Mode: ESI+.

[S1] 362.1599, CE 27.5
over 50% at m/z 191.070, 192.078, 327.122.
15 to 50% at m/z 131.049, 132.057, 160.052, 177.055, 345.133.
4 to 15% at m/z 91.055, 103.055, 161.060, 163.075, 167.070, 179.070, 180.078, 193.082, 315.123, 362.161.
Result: Ion C19H24NO6+, likely [M+NH4]+ of C19H20O6; structure open. Estimated probability 0.74.
Peaks: 91.055 = C7H7+; 103.055 = C8H7+; 131.049 = C9H7O+; 132.057 = C9H8O+•; 160.052 = C10H8O2+•; 161.060 = C10H9O2+; 163.075 = C10H11O2+; 167.070 = C9H11O3+; 177.055 = C10H9O3+; 179.070 = C10H11O3+; 191.070 = C11H11O3+; 192.078 = C11H12O3+•; 315.123 = C18H19O5+ (CH5NO lost); 327.122 = C19H19O5+ (H2O + NH3 lost); 345.133 = C19H21O6+ (NH3 lost); 362.161 = precursor

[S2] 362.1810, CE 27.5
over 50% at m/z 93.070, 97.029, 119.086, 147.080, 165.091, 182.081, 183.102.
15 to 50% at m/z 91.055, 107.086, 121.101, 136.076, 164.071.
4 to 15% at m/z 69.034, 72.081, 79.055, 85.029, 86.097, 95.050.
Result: Composition C16H28NO8+; not identified further. Estimated probability 1.00.
Peaks: 69.034 = C4H5O+; 79.055 = C6H7+; 85.029 = C4H5O2+; 91.055 = C7H7+; 93.070 = C7H9+; 95.050 = C6H7O+; 97.029 = C5H5O2+; 107.086 = C8H11+; 119.086 = C9H11+; 121.101 = C9H13+; 147.080 = C10H11O+; 164.071 = C9H10NO2+; 165.091 = C10H13O2+; 182.081 = C9H12NO3+; 183.102 = C10H15O3+

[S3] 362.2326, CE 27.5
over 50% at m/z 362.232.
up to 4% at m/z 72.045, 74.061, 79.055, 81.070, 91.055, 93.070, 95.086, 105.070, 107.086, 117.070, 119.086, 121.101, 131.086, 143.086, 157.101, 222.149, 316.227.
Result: Ion C21H32NO4+, likely [M+H]+ of C21H31NO4; structure open. Estimated probability 0.90.
Peaks: 72.045 = C3H6NO+; 74.061 = C3H8NO+; 79.055 = C6H7+; 81.070 = C6H9+; 91.055 = C7H7+; 93.070 = C7H9+; 95.086 = C7H11+; 105.070 = C8H9+; 107.086 = C8H11+; 117.070 = C9H9+; 119.086 = C9H11+; 121.101 = C9H13+; 131.086 = C10H11+; 143.086 = C11H11+; 157.101 = C12H13+; 222.149 = C13H20NO2+; 316.227 = C20H30NO2+ (CH2O2 lost); 362.232 = precursor

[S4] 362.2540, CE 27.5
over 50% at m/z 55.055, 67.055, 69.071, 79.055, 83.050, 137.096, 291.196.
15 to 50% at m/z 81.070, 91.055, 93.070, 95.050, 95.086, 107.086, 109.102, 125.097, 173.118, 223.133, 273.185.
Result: Ion C18H36NO6+, likely [M+NH4]+ of C18H32O6; structure open. Estimated probability 0.99.
Peaks: 55.055 = C4H7+; 67.055 = C5H7+; 69.071 = C5H9+; 79.055 = C6H7+; 81.070 = C6H9+; 83.050 = C5H7O+; 91.055 = C7H7+; 93.070 = C7H9+; 95.050 = C6H7O+; 95.086 = C7H11+; 107.086 = C8H11+; 109.102 = C8H13+; 125.097 = C8H13O+; 137.096 = C9H13O+; 173.118 = C9H17O3+; 273.185 = C18H25O2+ (H11NO4 lost); 291.196 = C18H27O3+ (H9NO3 lost)
Chance of each structure for C18H32O6 [M+NH4]+: delta14-9-PhytoF, CCC(O)C=CC(O)C1CC(O)C(CCCCCCCC(=O)O)O1: 5%; delta10-13-PhytoF, CCC1OC(C(O)C=CC(O)CCCCCCCC(=O)O)CC1O: 4%; delta14-10-PhytoF, CCC(O)C=CC1OC(C(O)CCCCCCCC(=O)O)CC1O: 4%; FA 18:2+4O, CCC(O)C1CC(O)C(C=CC(O)CCCCCCCC(=O)O)O1: 3%; other: 84%

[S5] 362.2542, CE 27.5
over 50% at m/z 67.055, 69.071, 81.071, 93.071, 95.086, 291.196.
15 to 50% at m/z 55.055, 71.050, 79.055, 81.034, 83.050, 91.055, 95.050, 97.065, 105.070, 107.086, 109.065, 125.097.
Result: Ion C18H36NO6+, likely [M+NH4]+ of C18H32O6; structure open. Estimated probability 0.96.
Peaks: 55.055 = C4H7+; 67.055 = C5H7+; 69.071 = C5H9+; 71.050 = C4H7O+; 79.055 = C6H7+; 81.034 = C5H5O+; 81.071 = C6H9+; 83.050 = C5H7O+; 91.055 = C7H7+; 93.071 = C7H9+; 95.050 = C6H7O+; 95.086 = C7H11+; 97.065 = C6H9O+; 105.070 = C8H9+; 107.086 = C8H11+; 109.065 = C7H9O+; 125.097 = C8H13O+; 291.196 = C18H27O3+ (H9NO3 lost)
Chance of each structure for C18H32O6 [M+NH4]+: delta14-9-PhytoF, CCC(O)C=CC(O)C1CC(O)C(CCCCCCCC(=O)O)O1: 5%; delta10-13-PhytoF, CCC1OC(C(O)C=CC(O)CCCCCCCC(=O)O)CC1O: 4%; delta14-10-PhytoF, CCC(O)C=CC1OC(C(O)CCCCCCCC(=O)O)CC1O: 4%; FA 18:2+4O, CCC(O)C1CC(O)C(C=CC(O)CCCCCCCC(=O)O)O1: 3%; other: 84%

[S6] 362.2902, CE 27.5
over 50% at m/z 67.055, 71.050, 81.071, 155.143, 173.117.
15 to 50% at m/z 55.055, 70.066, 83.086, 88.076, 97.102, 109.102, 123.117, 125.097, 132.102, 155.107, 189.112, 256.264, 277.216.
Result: Composition C19H40NO5+; not identified further. Class: Fatty Acyls. Estimated probability 0.99.
Peaks: 55.055 = C4H7+; 67.055 = C5H7+; 71.050 = C4H7O+; 81.071 = C6H9+; 83.086 = C6H11+; 97.102 = C7H13+; 109.102 = C8H13+; 123.117 = C9H15+; 125.097 = C8H13O+; 155.107 = C9H15O2+; 155.143 = C10H19O+; 173.117 = C9H17O3+; 189.112 = C9H17O4+; 256.264 = C16H34NO+; 277.216 = C18H29O2+ (CH11NO3 lost)

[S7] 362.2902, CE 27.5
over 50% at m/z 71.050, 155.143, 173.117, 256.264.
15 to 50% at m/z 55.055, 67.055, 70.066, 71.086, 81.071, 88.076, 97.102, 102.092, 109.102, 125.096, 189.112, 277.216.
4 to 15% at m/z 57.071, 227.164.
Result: Composition C19H40NO5+; not identified further. Estimated probability 0.93.
Peaks: 55.055 = C4H7+; 57.071 = C4H9+; 67.055 = C5H7+; 71.050 = C4H7O+; 71.086 = C5H11+; 81.071 = C6H9+; 97.102 = C7H13+; 109.102 = C8H13+; 125.096 = C8H13O+; 155.143 = C10H19O+; 173.117 = C9H17O3+; 189.112 = C9H17O4+; 256.264 = C16H34NO+; 277.216 = C18H29O2+ (CH11NO3 lost)

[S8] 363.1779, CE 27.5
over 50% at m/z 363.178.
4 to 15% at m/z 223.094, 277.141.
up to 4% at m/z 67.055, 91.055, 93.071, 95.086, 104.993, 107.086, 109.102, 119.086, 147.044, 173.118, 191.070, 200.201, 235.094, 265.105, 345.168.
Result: Ion C18H28NaO6+, likely [M+Na]+ of C18H28O6; structure open. Estimated probability 0.93.
Peaks: 67.055 = C5H7+; 91.055 = C7H7+; 93.071 = C7H9+; 95.086 = C7H11+; 107.086 = C8H11+; 109.102 = C8H13+; 119.086 = C9H11+; 147.044 = C9H7O2+; 173.118 = C9H17O3+; 191.070 = C11H11O3+; 223.094 = C10H16NaO4+; 235.094 = C11H16NaO4+; 265.105 = C12H18NaO5+ (C6H10O lost); 277.141 = C14H22NaO4+ (C4H6O2 lost); 345.168 = C18H26NaO5+ (H2O lost); 363.178 = precursor

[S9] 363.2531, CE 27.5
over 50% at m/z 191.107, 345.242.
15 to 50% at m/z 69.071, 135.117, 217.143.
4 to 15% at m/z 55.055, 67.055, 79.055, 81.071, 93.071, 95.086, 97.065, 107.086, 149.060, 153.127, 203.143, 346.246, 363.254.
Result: Composition C22H35O4+; not identified further. Estimated probability 1.00.
Peaks: 55.055 = C4H7+; 67.055 = C5H7+; 69.071 = C5H9+; 79.055 = C6H7+; 81.071 = C6H9+; 93.071 = C7H9+; 95.086 = C7H11+; 97.065 = C6H9O+; 107.086 = C8H11+; 135.117 = C10H15+; 149.060 = C9H9O2+; 153.127 = C10H17O+; 191.107 = C12H15O2+; 203.143 = C14H19O+; 217.143 = C11H21O4+; 345.242 = C22H33O3+ (H2O lost); 363.254 = precursor

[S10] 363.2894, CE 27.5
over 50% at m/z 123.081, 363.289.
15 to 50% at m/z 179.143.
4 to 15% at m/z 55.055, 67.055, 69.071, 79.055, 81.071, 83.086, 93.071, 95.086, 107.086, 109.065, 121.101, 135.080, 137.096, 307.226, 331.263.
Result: Ion C23H39O3+, likely [M+H]+ of C23H38O3; structure open. Estimated probability 0.73.
Peaks: 55.055 = C4H7+; 67.055 = C5H7+; 69.071 = C5H9+; 79.055 = C6H7+; 81.071 = C6H9+; 83.086 = C6H11+; 93.071 = C7H9+; 95.086 = C7H11+; 107.086 = C8H11+; 109.065 = C7H9O+; 121.101 = C9H13+; 123.081 = C8H11O+; 135.080 = C9H11O+; 137.096 = C9H13O+; 179.143 = C12H19O+; 307.226 = C19H31O3+ (C4H8 lost); 363.289 = precursor
Chance of each structure for C23H38O3 [M+H]+: methyl 11-(3,4-dimethyl-5-pentylfuran-2-yl)undec-10-enoate, CCCCCc1oc(C=CCCCCCCCCC(=O)OC)c(C)c1C: 29%; other: 71%

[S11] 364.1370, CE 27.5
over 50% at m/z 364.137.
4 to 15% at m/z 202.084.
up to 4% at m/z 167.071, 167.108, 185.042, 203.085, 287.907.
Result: Ion C16H23NNaO7+, likely [M+Na]+ of C16H23NO7; structure open. Estimated probability 0.98.
Peaks: 167.071 = C9H11O3+; 167.108 = C10H15O2+; 185.042 = C6H10NaO5+; 202.084 = C10H13NNaO2+; 364.137 = precursor
Chance of each structure for C16H23NO7 [M+Na]+: CC(=O)NCCc1ccc(OC2OC(CO)C(O)C(O)C2O)cc1: 12%; other: 88%

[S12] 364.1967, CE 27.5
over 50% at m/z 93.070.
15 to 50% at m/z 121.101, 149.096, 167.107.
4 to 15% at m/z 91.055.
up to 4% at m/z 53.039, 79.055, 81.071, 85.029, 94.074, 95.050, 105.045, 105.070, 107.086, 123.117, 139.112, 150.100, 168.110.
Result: Level 3: C16H26O8 | [M+NH4]+ | [(2S,3R,4S,5S,6R)-3,4,5-trihydroxy-6-(hydroxymethyl)oxan-2-yl] (2E,6E)-8-hydroxy-2,6-dimethylocta-2,6-dienoate or isomer | CC(=CCO)CCC=C(C)C(=O)OC1OC(CO)C(O)C(O)C1O.
Peaks: 53.039 = C4H5+; 79.055 = C6H7+; 81.071 = C6H9+; 85.029 = C4H5O2+; 91.055 = C7H7+; 93.070 = C7H9+; 95.050 = C6H7O+; 105.070 = C8H9+; 107.086 = C8H11+; 121.101 = C9H13+; 123.117 = C9H15+; 139.112 = C9H15O+; 149.096 = C10H13O+; 167.107 = C10H15O2+

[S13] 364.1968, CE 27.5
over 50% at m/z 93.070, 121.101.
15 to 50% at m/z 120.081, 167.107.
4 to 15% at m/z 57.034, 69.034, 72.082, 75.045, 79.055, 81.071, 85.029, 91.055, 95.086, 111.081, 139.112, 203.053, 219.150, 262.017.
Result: Composition C16H30NO8+; not identified further. Class: Prenol lipids. Estimated probability 1.00.
Peaks: 57.034 = C3H5O+; 69.034 = C4H5O+; 75.045 = C3H7O2+; 79.055 = C6H7+; 81.071 = C6H9+; 85.029 = C4H5O2+; 91.055 = C7H7+; 93.070 = C7H9+; 95.086 = C7H11+; 111.081 = C7H11O+; 121.101 = C9H13+; 139.112 = C9H15O+; 167.107 = C10H15O2+

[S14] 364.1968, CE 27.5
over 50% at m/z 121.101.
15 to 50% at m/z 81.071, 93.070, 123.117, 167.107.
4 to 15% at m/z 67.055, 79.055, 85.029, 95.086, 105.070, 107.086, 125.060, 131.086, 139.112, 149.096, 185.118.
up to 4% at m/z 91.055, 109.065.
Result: Ion C16H30NO8+, likely [M+NH4]+ of C16H26O8; structure open. Estimated probability 0.99.
Peaks: 67.055 = C5H7+; 79.055 = C6H7+; 81.071 = C6H9+; 85.029 = C4H5O2+; 93.070 = C7H9+; 95.086 = C7H11+; 105.070 = C8H9+; 107.086 = C8H11+; 121.101 = C9H13+; 123.117 = C9H15+; 125.060 = C7H9O2+; 131.086 = C10H11+; 139.112 = C9H15O+; 149.096 = C10H13O+; 167.107 = C10H15O2+; 185.118 = C10H17O3+

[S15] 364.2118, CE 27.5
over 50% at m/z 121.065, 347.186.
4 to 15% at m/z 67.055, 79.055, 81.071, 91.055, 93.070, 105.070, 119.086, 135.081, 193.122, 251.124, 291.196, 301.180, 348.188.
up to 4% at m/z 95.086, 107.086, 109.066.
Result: Ion C20H30NO5+, likely [M+NH4]+ of C20H26O5; structure open. Estimated probability 0.97.
Peaks: 67.055 = C5H7+; 79.055 = C6H7+; 81.071 = C6H9+; 91.055 = C7H7+; 93.070 = C7H9+; 105.070 = C8H9+; 119.086 = C9H11+; 121.065 = C8H9O+; 135.081 = C9H11O+; 193.122 = C12H17O2+; 291.196 = C18H27O3+ (C2H3NO2 lost); 301.180 = C19H25O3+ (CH5NO2 lost); 347.186 = C20H27O5+ (NH3 lost)

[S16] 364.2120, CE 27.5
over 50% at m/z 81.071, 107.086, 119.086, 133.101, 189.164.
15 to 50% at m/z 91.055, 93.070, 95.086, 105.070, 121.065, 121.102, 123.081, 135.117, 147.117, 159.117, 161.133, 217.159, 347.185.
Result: Composition C20H30NO5+; not identified further. Estimated probability 0.99.
Peaks: 81.071 = C6H9+; 91.055 = C7H7+; 93.070 = C7H9+; 95.086 = C7H11+; 105.070 = C8H9+; 107.086 = C8H11+; 119.086 = C9H11+; 121.065 = C8H9O+; 121.102 = C9H13+; 123.081 = C8H11O+; 133.101 = C10H13+; 135.117 = C10H15+; 147.117 = C11H15+; 159.117 = C12H15+; 161.133 = C12H17+; 189.164 = C14H21+; 217.159 = C15H21O+; 347.185 = C20H27O5+ (NH3 lost)

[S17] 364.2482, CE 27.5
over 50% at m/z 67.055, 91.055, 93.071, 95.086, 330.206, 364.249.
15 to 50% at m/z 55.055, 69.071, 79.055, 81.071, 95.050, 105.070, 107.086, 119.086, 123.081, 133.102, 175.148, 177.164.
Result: Composition C21H34NO4+; not identified further. Estimated probability 0.99.
Peaks: 55.055 = C4H7+; 67.055 = C5H7+; 69.071 = C5H9+; 79.055 = C6H7+; 81.071 = C6H9+; 91.055 = C7H7+; 93.071 = C7H9+; 95.050 = C6H7O+; 95.086 = C7H11+; 105.070 = C8H9+; 107.086 = C8H11+; 119.086 = C9H11+; 123.081 = C8H11O+; 133.102 = C10H13+; 175.148 = C13H19+; 177.164 = C13H21+; 330.206 = C20H28NO3+ (CH6O lost); 364.249 = precursor

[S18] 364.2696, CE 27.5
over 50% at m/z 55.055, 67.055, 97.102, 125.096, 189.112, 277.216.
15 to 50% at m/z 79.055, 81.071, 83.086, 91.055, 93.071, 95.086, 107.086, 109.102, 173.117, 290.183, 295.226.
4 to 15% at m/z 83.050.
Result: Ion C18H38NO6+, likely [M+NH4]+ of C18H34O6; structure open. Estimated probability 0.94.
Peaks: 55.055 = C4H7+; 67.055 = C5H7+; 79.055 = C6H7+; 81.071 = C6H9+; 83.050 = C5H7O+; 83.086 = C6H11+; 91.055 = C7H7+; 93.071 = C7H9+; 95.086 = C7H11+; 97.102 = C7H13+; 107.086 = C8H11+; 109.102 = C8H13+; 125.096 = C8H13O+; 173.117 = C9H17O3+; 189.112 = C9H17O4+

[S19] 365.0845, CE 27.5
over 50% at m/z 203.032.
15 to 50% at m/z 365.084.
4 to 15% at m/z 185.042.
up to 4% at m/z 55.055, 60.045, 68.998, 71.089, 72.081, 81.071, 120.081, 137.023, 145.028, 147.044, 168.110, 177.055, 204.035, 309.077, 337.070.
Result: Ion C15H18NaO9+, likely [M+Na]+ of C15H18O9; structure open. Estimated probability 0.97.
Peaks: 185.042 = C6H10NaO5+; 203.032 = C9H8NaO4+; 365.084 = precursor

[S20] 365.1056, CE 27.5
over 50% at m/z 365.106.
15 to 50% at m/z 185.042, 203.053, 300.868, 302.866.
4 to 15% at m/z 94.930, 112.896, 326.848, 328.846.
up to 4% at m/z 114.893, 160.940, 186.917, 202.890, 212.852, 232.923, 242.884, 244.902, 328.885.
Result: Composition C12H22NaO11+; not identified further. Estimated probability 0.99.
Peaks: 185.042 = C6H10NaO5+; 203.053 = C6H12NaO6+; 365.106 = precursor

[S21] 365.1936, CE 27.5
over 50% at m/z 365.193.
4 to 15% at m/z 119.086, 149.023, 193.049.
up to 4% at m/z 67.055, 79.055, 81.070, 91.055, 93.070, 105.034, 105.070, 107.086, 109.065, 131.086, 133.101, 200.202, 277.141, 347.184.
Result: Ion C18H30NaO6+, likely [M+Na]+ of C18H30O6; structure open. Estimated probability 0.98.
Peaks: 67.055 = C5H7+; 79.055 = C6H7+; 81.070 = C6H9+; 91.055 = C7H7+; 93.070 = C7H9+; 105.034 = C7H5O+; 105.070 = C8H9+; 107.086 = C8H11+; 109.065 = C7H9O+; 119.086 = C9H11+; 131.086 = C10H11+; 133.101 = C10H13+; 149.023 = C8H5O3+; 193.049 = C10H9O4+; 277.141 = C14H22NaO4+ (C4H8O2 lost); 347.184 = C18H28NaO5+ (H2O lost); 365.193 = precursor
Chance of each structure for C18H30O6 [M+Na]+: CCC(C=CC1C2CC(OO2)C1CCCCCCCC(=O)O)OO: 13%; CCC(OO)C1CC(C=CC=CCCCCCCCC(=O)O)OO1 (in silico): 3%; other: 84%

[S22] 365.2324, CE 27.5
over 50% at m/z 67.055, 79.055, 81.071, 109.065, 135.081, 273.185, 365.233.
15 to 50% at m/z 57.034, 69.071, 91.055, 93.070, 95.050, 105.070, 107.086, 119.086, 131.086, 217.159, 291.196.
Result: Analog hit: 4-acetyloxy-8-(3-oxo-2-pent-2-enylcyclopenten-1-yl)octanoic acid | CCC=CCC1=C(CCCCC(CCC(=O)O)OC(C)=O)CCC1=O | [M+H]+ | delta +14.0157 | +CH2. That gives C21H32O5 ([M+H]+). The scaffold is a hypothesis.
Peaks: 57.034 = C3H5O+; 67.055 = C5H7+; 69.071 = C5H9+; 79.055 = C6H7+; 81.071 = C6H9+; 91.055 = C7H7+; 93.070 = C7H9+; 95.050 = C6H7O+; 105.070 = C8H9+; 107.086 = C8H11+; 109.065 = C7H9O+; 119.086 = C9H11+; 131.086 = C10H11+; 135.081 = C9H11O+; 365.233 = precursor

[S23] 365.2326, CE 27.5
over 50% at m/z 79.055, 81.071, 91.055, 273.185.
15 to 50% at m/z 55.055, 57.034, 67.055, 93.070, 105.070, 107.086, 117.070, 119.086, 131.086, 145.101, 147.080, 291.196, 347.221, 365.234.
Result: Composition C21H33O5+; not identified further. Estimated probability 1.00.
Peaks: 55.055 = C4H7+; 57.034 = C3H5O+; 67.055 = C5H7+; 79.055 = C6H7+; 81.071 = C6H9+; 91.055 = C7H7+; 93.070 = C7H9+; 105.070 = C8H9+; 107.086 = C8H11+; 117.070 = C9H9+; 119.086 = C9H11+; 131.086 = C10H11+; 145.101 = C11H13+; 147.080 = C10H11O+; 273.185 = C18H25O2+ (C3H8O3 lost); 291.196 = C18H27O3+ (C3H6O2 lost); 347.221 = C21H31O4+ (H2O lost); 365.234 = precursor

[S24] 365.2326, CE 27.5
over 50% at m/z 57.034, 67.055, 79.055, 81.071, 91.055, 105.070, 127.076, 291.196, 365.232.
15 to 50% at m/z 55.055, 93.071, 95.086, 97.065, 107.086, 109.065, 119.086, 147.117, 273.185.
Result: Composition C21H33O5+; not identified further. Estimated probability 1.00.
Peaks: 55.055 = C4H7+; 57.034 = C3H5O+; 67.055 = C5H7+; 79.055 = C6H7+; 81.071 = C6H9+; 91.055 = C7H7+; 93.071 = C7H9+; 95.086 = C7H11+; 97.065 = C6H9O+; 105.070 = C8H9+; 107.086 = C8H11+; 109.065 = C7H9O+; 119.086 = C9H11+; 127.076 = C7H11O2+; 147.117 = C11H15+; 273.185 = C18H25O2+ (C3H8O3 lost); 291.196 = C18H27O3+ (C3H6O2 lost); 365.232 = precursor

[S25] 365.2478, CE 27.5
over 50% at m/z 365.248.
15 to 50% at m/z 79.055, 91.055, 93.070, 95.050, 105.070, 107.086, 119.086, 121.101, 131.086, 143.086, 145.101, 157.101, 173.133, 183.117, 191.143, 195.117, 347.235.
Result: Composition C25H33O2+; not identified further. Estimated probability 1.00.
Peaks: 79.055 = C6H7+; 91.055 = C7H7+; 93.070 = C7H9+; 95.050 = C6H7O+; 105.070 = C8H9+; 107.086 = C8H11+; 119.086 = C9H11+; 121.101 = C9H13+; 131.086 = C10H11+; 143.086 = C11H11+; 145.101 = C11H13+; 157.101 = C12H13+; 173.133 = C13H17+; 183.117 = C14H15+; 191.143 = C13H19O+; 195.117 = C15H15+; 365.248 = precursor

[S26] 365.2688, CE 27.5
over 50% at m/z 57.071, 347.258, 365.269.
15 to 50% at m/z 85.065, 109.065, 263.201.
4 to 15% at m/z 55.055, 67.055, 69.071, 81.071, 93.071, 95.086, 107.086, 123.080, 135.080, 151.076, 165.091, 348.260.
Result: Ion C22H37O4+, likely [M+H]+ of C22H36O4; structure open. Estimated probability 0.97.
Peaks: 55.055 = C4H7+; 57.071 = C4H9+; 67.055 = C5H7+; 69.071 = C5H9+; 81.071 = C6H9+; 85.065 = C5H9O+; 93.071 = C7H9+; 95.086 = C7H11+; 107.086 = C8H11+; 109.065 = C7H9O+; 123.080 = C8H11O+; 135.080 = C9H11O+; 151.076 = C9H11O2+; 165.091 = C10H13O2+; 263.201 = C17H27O2+; 347.258 = C22H35O3+ (H2O lost); 365.269 = precursor

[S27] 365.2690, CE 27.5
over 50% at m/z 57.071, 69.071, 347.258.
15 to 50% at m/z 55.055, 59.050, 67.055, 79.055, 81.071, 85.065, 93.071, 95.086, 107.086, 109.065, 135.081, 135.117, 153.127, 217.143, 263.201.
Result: Composition C22H37O4+; not identified further. Estimated probability 0.99.
Peaks: 55.055 = C4H7+; 57.071 = C4H9+; 59.050 = C3H7O+; 67.055 = C5H7+; 69.071 = C5H9+; 79.055 = C6H7+; 81.071 = C6H9+; 85.065 = C5H9O+; 93.071 = C7H9+; 95.086 = C7H11+; 107.086 = C8H11+; 109.065 = C7H9O+; 135.081 = C9H11O+; 135.117 = C10H15+; 153.127 = C10H17O+; 217.143 = C11H21O4+; 263.201 = C17H27O2+; 347.258 = C22H35O3+ (H2O lost)

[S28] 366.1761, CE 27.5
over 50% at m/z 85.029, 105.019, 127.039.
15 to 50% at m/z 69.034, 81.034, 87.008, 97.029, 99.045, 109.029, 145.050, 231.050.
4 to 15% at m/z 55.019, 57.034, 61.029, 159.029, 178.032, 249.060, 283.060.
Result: Ion C15H28NO9+, likely [M+NH4]+ of C15H24O9; structure open. Estimated probability 0.99.
Peaks: 55.019 = C3H3O+; 57.034 = C3H5O+; 61.029 = C2H5O2+; 69.034 = C4H5O+; 81.034 = C5H5O+; 85.029 = C4H5O2+; 87.008 = C3H3O3+; 97.029 = C5H5O2+; 99.045 = C5H7O2+; 105.019 = C3H5O4+; 109.029 = C6H5O2+; 127.039 = C6H7O3+; 145.050 = C6H9O4+; 159.029 = C6H7O5+; 249.060 = C9H13O8+
Chance of each structure for C15H24O9 [M+NH4]+: CCC=CCCOC1OC(COC(=O)CC(=O)O)C(O)C(O)C1O: 43%; other: 57%

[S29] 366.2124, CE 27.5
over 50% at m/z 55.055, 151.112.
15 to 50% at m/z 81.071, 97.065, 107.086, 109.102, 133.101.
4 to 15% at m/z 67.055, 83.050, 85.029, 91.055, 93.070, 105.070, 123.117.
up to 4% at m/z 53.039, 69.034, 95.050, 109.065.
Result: Ion C16H32NO8+, likely [M+NH4]+ of C16H28O8; structure open. Estimated probability 0.95.
Peaks: 55.055 = C4H7+; 67.055 = C5H7+; 81.071 = C6H9+; 83.050 = C5H7O+; 85.029 = C4H5O2+; 91.055 = C7H7+; 93.070 = C7H9+; 97.065 = C6H9O+; 105.070 = C8H9+; 107.086 = C8H11+; 109.102 = C8H13+; 123.117 = C9H15+; 133.101 = C10H13+; 151.112 = C10H15O+

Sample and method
Species named by the depositors: Sagittaria trifolia
Instrument: Q Exactive
Study: Reference metabolome of Sagittaria trifolia, several tissues, redundant spectra removed
